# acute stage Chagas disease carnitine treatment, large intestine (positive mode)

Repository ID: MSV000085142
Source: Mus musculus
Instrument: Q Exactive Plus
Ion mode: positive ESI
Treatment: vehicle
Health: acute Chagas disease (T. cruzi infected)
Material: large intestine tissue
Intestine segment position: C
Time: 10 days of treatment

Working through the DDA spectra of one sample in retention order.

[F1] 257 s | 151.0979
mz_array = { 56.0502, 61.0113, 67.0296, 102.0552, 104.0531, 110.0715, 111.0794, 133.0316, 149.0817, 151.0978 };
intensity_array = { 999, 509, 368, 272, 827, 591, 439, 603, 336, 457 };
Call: The ion is C7H11N4+.
Peak assignments: m/z 151.0978 C7H11N4+ precursor; m/z 110.0715 C5H8N3+ (loss of C2H3N); m/z 67.0296 C3H3N2+ (loss of C4H8N2); m/z 56.0502 C3H6N+ (loss of C4H5N3)

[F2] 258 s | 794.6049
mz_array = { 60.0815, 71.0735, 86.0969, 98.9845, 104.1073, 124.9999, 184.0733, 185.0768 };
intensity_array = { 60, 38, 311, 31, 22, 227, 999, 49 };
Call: Lipid: PC O-38:5 (C46H84NO7P, [M+H]+).
Peak assignments: m/z 184.0733 C5H15NO4P+; m/z 124.9999 C2H6O4P+; m/z 86.0969 C5H12N+; m/z 60.0815 C3H10N+

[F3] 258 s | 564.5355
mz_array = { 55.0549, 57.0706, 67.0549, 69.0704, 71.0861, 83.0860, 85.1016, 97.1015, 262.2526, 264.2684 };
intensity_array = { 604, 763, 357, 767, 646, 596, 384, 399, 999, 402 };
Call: ceramide; Cer 36:2;O2; C36H69NO3; [M+H]+.
Peak assignments: m/z 264.2684 C18H34N+; m/z 262.2526 C18H32N+; m/z 97.1015 C7H13+; m/z 85.1016 C6H13+; m/z 83.0860 C6H11+; m/z 71.0861 C5H11+; m/z 69.0704 C5H9+; m/z 67.0549 C5H7+; m/z 57.0706 C4H9+; m/z 55.0549 C4H7+

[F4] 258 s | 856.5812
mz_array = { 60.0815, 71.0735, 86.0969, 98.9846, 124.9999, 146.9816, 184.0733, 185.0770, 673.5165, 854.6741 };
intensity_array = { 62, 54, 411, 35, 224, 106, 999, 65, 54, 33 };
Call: Lipid PC 42:9 (C50H82NO8P, [M+H]+); chains and positions are not fixed.
Peak assignments: m/z 673.5165 C38H74O7P+ (loss of C12H9NO); m/z 184.0733 C5H15NO4P+; m/z 124.9999 C2H6O4P+; m/z 86.0969 C5H12N+; m/z 60.0815 C3H10N+

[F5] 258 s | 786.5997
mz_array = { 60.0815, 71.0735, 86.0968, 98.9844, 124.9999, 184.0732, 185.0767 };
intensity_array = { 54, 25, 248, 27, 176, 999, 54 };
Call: PC 36:2, C44H84NO8P, [M+H]+; phosphatidylcholine by its class-specific fragments.
Peak assignments: m/z 184.0732 C5H15NO4P+; m/z 124.9999 C2H6O4P+; m/z 86.0968 C5H12N+; m/z 60.0815 C3H10N+
